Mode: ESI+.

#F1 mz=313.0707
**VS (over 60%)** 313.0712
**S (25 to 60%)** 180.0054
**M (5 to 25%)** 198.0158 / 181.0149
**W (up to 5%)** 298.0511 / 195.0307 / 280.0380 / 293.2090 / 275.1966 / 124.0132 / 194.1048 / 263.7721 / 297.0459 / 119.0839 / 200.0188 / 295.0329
Ion formula C17H13O6+; adduct and structure open. (p = 0.98). RT 4.5 min.
Annotated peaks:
198.0158: C8H6O6+•
313.0712: precursor
Possible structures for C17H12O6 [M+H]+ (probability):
Irisone A, COc1ccccc1-c1coc2cc3c(c(O)c2c1=O)OCO3, p=9%
Betavulgarin, COc1c2c(cc3occ(-c4ccccc4O)c(=O)c13)OCO2, p=7%
COc1c2c(cc3c(=O)c(-c4ccc(O)cc4)coc13)OCO2, p=3%
none of these, p=81%

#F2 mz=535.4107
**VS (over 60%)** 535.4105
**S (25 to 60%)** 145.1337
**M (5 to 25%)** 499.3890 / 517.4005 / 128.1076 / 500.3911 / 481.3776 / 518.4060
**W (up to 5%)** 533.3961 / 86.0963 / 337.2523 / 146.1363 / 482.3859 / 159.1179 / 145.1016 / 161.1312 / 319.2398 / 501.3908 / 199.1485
C31H55N2O5+; most likely C31H54N2O5 as [M+H]+. No structure assigned. Likely class: Steroids and steroid derivatives. (p = 0.96). RT 4.5 min.
Annotated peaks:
86.0963: C5H12N+
128.1076: C7H14NO+
145.1016: C11H13+
145.1337: C7H17N2O+
159.1179: C12H15+
199.1485: C15H19+
319.2398: C19H31N2O2+
481.3776: C31H49N2O2+ (3 H2O lost)
482.3859: C28H52NO5+ (C3H3N lost)
499.3890: C31H51N2O3+ (2 H2O lost)
517.4005: C31H53N2O4+ (H2O lost)
535.4105: precursor
Possible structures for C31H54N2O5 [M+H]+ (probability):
CC(=O)NCCCCCNC(=O)CCC(C)C1CCC2C3C(O)C(O)C4CC(O)CCC4(C)C3CCC12C (in silico), p=16%
none of these, p=84%

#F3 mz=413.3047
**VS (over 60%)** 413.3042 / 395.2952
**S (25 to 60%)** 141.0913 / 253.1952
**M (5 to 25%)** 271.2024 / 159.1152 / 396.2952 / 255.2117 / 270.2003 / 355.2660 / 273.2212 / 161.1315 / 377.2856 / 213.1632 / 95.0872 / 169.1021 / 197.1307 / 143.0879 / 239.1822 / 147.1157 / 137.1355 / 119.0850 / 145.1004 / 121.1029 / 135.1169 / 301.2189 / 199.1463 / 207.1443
Ion formula C27H41O3+; adduct and structure open. Likely class: Steroids and steroid derivatives. (p = 1.00). RT 4.2 min.
Annotated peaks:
119.0850: C9H11+
135.1169: C10H15+
141.0913: C8H13O2+
145.1004: C11H13+
169.1021: C13H13+
213.1632: C16H21+
253.1952: C19H25+
255.2117: C19H27+
273.2212: C19H29O+
377.2856: C27H37O+ (2 H2O lost)
395.2952: C27H39O2+ (H2O lost)
413.3042: precursor
Possible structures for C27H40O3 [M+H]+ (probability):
Calcipotriol, C=C1C(=CC=C2CCCC3(C)C2CCC3C(C)C=CC(O)C2CC2)CC(O)CC1O, p=33%
C=C1C(=CC=C2CCCC3(C)C2CCC3C(C)C=C=CC(C)(C)O)CC(O)CC1O, p=11%
CC1=CC(=O)OC(C(C)C2CCC3C4CC=C5CC(O)CCC5(C)C4CCC23C)C1, p=5%
none of these, p=51%

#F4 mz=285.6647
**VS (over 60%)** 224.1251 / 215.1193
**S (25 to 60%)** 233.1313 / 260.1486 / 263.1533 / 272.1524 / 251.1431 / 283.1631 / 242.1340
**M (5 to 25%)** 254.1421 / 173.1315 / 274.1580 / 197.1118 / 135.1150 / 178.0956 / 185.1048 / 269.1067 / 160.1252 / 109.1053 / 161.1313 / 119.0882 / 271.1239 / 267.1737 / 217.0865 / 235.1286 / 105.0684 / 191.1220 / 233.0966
Not annotated. RT 4.7 min.

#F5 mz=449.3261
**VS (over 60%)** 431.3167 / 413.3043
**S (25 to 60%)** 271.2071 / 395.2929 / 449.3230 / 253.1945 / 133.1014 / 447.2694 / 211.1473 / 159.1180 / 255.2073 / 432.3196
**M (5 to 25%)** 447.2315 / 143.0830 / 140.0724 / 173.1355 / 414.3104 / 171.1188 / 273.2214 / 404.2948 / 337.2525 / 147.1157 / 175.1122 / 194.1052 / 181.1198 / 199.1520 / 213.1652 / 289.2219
Ion formula C27H45O5+; adduct and structure open. Likely class: Steroids and steroid derivatives. (p = 0.99). RT 3.9 min.
Annotated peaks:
133.1014: C10H13+
175.1122: C12H15O+
211.1473: C16H19+
271.2071: C19H27O+
273.2214: C19H29O+
337.2525: C24H33O+
395.2929: C27H39O2+ (3 H2O lost)
413.3043: C27H41O3+ (2 H2O lost)
431.3167: C27H43O4+ (H2O lost)
449.3230: precursor

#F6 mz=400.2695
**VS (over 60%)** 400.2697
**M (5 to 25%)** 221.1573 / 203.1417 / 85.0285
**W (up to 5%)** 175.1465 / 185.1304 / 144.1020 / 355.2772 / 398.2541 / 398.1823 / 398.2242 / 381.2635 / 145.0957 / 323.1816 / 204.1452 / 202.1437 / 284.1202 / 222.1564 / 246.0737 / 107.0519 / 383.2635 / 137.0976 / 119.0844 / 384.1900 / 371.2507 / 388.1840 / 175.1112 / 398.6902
Fragments are those of a acylcarnitine. Mass fits CAR 14:2;O2, C21H37NO6, as [M+H]+. Only the carbons, unsaturation and extra oxygens of the chain are known. RT 4.2 min.
Annotated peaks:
85.0285: C4H5O2+
144.1020: C7H14NO2+
175.1112: C12H15O+
202.1437: C10H20NO3+
400.2697: precursor

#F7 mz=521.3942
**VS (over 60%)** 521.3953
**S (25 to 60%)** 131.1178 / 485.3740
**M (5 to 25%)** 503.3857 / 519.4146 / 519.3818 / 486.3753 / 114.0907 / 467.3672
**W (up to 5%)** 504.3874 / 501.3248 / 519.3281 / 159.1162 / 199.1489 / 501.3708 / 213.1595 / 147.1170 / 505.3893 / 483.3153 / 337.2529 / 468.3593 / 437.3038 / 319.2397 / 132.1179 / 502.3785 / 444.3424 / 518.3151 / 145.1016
C30H53N2O5+; most likely C30H52N2O5 as [M+H]+. No structure assigned. Likely class: Steroids and steroid derivatives. (p = 0.96). RT 4.3 min.
Annotated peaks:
114.0907: C6H12NO+
131.1178: C6H15N2O+
145.1016: C11H13+
147.1170: C11H15+
159.1162: C12H15+
199.1489: C15H19+
213.1595: C11H21N2O2+
319.2397: C19H31N2O2+
485.3740: C30H49N2O3+ (2 H2O lost)
503.3857: C30H51N2O4+ (H2O lost)
521.3953: precursor

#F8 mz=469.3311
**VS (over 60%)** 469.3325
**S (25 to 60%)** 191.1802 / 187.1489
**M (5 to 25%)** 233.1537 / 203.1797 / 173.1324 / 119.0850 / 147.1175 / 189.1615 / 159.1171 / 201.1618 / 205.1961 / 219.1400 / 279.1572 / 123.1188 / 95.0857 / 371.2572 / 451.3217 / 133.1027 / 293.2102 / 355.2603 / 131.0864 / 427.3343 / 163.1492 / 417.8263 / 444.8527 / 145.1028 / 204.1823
Ion formula C30H45O4+; adduct and structure open. (p = 0.98). RT 4.6 min.
Annotated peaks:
95.0857: C7H11+
119.0850: C9H11+
131.0864: C10H11+
147.1175: C11H15+
159.1171: C12H15+
163.1492: C12H19+
173.1324: C13H17+
187.1489: C14H19+
191.1802: C14H23+
203.1797: C15H23+
205.1961: C15H25+
233.1537: C15H21O2+
293.2102: C18H29O3+
371.2572: C24H35O3+ (C6H10O lost)
451.3217: C30H43O3+ (H2O lost)
469.3325: precursor

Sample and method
Organism: Mus musculus
Acquired on: maXis
Material: cecum
Treatment: Streptococcus with saline
Study: CalTech murine model autism study
